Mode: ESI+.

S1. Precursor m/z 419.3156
71.085  100.0% "C5H11+"
85.101  84.7% "C6H13+"
149.022  36.9%
169.197  16.1%
ID: Ion C26H43O4+, likely [M+H]+ of C26H42O4; structure open. Likely class: Benzene and substituted derivatives. Retention 677 s.
Possible structures for C26H42O4 [M+H]+ (probability): Maxacalcitol, C=C1C(=CC=C2CCCC3(C)C2CCC3C(C)OCCC(C)(C)O)CC(O)CC1O, p=32%; Diisononyl phthalate, CC(C)CCCCCCOC(=O)c1ccccc1C(=O)OCCCCCCC(C)C, p=8%; Bis(3,5,5-trimethylhexyl) phthalate, CC(CCOC(=O)c1ccccc1C(=O)OCCC(C)CC(C)(C)C)CC(C)(C)C, p=6%; none of these, p=54%

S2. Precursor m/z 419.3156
149.022  100.0% "C8H5O3+"
71.086  67.0% "C5H11+"
150.029  26.3%
57.069  19.8% "C4H9+"
121.027  13.1%
253.158  8.8%
121.064  8.6%
85.102  8.1% "C6H13+"
ID: [M+H]+ of Diisononyl phthalate (C26H42O4); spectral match. O(CCCCCCC(C)C)C(=O)c1ccccc1C(=O)OCCCCCCC(C)C The isomer Maxacalcitol (C=C1C(=CC=C2CCCC3(C)C2CCC3C(C)OCCC(C)(C)O)CC(O)CC1O) fits about as well. (Benzenoids / Benzene and substituted derivatives). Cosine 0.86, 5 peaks. Retention 623 s.

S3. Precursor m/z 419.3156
85.101  100.0% "C6H13+"
71.085  51.6% "C5H11+"
72.090  25.3%
149.023  14.2% "C8H5O3+"
276.228  13.1%
247.103  10.6%
ID: Ion C26H43O4+, likely [M+H]+ of C26H42O4; structure open. Likely class: Benzene and substituted derivatives. Retention 652 s.
Possible structures for C26H42O4 [M+H]+ (probability): Diisononyl phthalate, CC(C)CCCCCCOC(=O)c1ccccc1C(=O)OCCCCCCC(C)C, p=30%; Maxacalcitol, C=C1C(=CC=C2CCCC3(C)C2CCC3C(C)OCCC(C)(C)O)CC(O)CC1O, p=23%; Bis(3,5,5-trimethylhexyl) phthalate, CC(CCOC(=O)c1ccccc1C(=O)OCCC(C)CC(C)(C)C)CC(C)(C)C, p=9%; Dinonyl phthalate, CCCCCCCCCOC(=O)c1ccccc1C(=O)OCCCCCCCCC, p=7%; CC(C)CCCCCCCOC(=O)c1ccccc1C(=O)OCCCCCC(C)C, p=4%; none of these, p=27%

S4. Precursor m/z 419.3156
57.069  100.0% "C4H9+"
71.085  46.6% "C5H11+"
85.101  27.6% "C6H13+"
121.027  23.9%
149.024  23.8% "C8H5O3+"
150.026  22.2%
86.104  22.0%
171.135  18.7%
361.223  8.5%
ID: Tentative: Diisononyl phthalate (C26H42O4, [M+H]+), CC(C)CCCCCCOC(=O)c1ccccc1C(=O)OCCCCCCC(C)C, or a close isomer. Belongs to Benzenoids / Benzene and substituted derivatives. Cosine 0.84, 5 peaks. Retention 639 s.

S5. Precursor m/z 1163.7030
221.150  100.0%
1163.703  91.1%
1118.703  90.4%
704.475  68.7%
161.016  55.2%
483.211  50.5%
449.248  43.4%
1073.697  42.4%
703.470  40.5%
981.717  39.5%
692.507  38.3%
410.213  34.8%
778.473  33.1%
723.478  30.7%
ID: Not annotated. Retention 642 s.

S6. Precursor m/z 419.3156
149.023  100.0% "C8H5O3+"
57.070  47.4% "C4H9+"
85.101  37.0% "C6H13+"
71.086  16.5% "C5H11+"
150.023  7.8%
133.087  5.7%
ID: Formula C26H42O4 ([M+H]+), rings plus double bonds: 6. No structure assigned. Retention 632 s.

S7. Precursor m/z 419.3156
149.024  100.0% "C8H5O3+"
57.070  58.9% "C4H9+"
93.034  41.8% "C6H5O+"
121.027  37.5%
65.039  34.6% "C5H5+"
71.086  28.6% "C5H11+"
55.056  12.9%
150.026  9.9%
122.029  8.0%
ID: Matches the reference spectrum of Diisononyl phthalate. Formula C26H42O4, ion [M+H]+, structure CC(C)CCCCCCOC(=O)c1ccccc1C(=O)OCCCCCCC(C)C. A positional isomer or stereoisomer could give the same spectrum. (Benzene and substituted derivatives). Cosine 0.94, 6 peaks. Retention 614 s.

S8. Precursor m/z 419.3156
149.023  100.0% "C8H5O3+"
71.086  45.7% "C5H11+"
57.070  26.4% "C4H9+"
151.026  9.8%
85.101  7.1% "C6H13+"
93.032  4.6%
58.073  4.2%
150.031  4.2%
145.064  4.0%
69.070  3.4%
ID: C26H42O4, seen as [M+H]+. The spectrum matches Diisononyl phthalate, CC(C)CCCCCCOC(=O)c1ccccc1C(=O)OCCCCCCC(C)C (MSI level 2). Could also be Maxacalcitol (C=C1C(=CC=C2CCCC3(C)C2CCC3C(C)OCCC(C)(C)O)CC(O)CC1O). Class: Benzene and substituted derivatives. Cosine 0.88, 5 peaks. Retention 614 s.

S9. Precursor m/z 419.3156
57.069  100.0% "C4H9+"
121.028  76.8% "C7H5O2+"
65.039  65.3% "C5H5+"
149.024  62.3% "C8H5O3+"
150.025  25.7%
93.033  21.4% "C6H5O+"
58.073  13.0%
186.055  7.2%
71.084  5.8%
ID: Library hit: Diisononyl phthalate; C26H42O4; [M+H]+; CC(C)CCCCCCOC(=O)c1ccccc1C(=O)OCCCCCCC(C)C. No standard was run, so an isomer is possible. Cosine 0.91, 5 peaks. Retention 609 s.

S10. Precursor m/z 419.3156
149.023  100.0% "C8H5O3+"
121.028  79.7% "C7H5O2+"
57.070  60.1% "C4H9+"
65.038  45.2% "C5H5+"
150.026  21.5%
71.087  10.4%
186.049  9.9%
93.032  7.3%
133.100  6.0%
184.039  3.5%
ID: [M+H]+, C26H42O4, O(CCCCCCC(C)C)C(=O)c1ccccc1C(=O)OCCCCCCC(C)C, Diisononyl phthalate [level 2] Regioisomers cannot be ruled out by MS2. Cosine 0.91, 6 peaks. Retention 611 s.

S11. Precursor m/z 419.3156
149.022  100.0% "C8H5O3+"
71.085  78.3% "C5H11+"
57.070  47.1% "C4H9+"
85.101  42.8% "C6H13+"
86.104  8.7%
150.027  7.0%
221.115  4.7%
72.089  3.9%
ID: Best formula C26H42O4 as [M+H]+; not identified further. Retention 610 s.

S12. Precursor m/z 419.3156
149.022  100.0% "C8H5O3+"
57.070  94.0% "C4H9+"
71.085  50.1% "C5H11+"
150.026  30.7%
85.100  22.9% "C6H13+"
65.037  21.8%
186.045  16.8%
63.044  15.1%
121.026  13.9%
283.202  6.7%
296.331  6.3%
ID: Diisononyl phthalate, C26H42O4, [M+H]+, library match (level 2). SMILES CC(C)CCCCCCOC(=O)c1ccccc1C(=O)OCCCCCCC(C)C Isomers are not excluded. Class: Benzenoids > Benzene and substituted derivatives. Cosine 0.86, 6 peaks. Retention 631 s.

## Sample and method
Instrument: 6545 Q-TOF LC/MS
Method: Agilent 6545 Q-TOF LC/MS
Run type: blank
Data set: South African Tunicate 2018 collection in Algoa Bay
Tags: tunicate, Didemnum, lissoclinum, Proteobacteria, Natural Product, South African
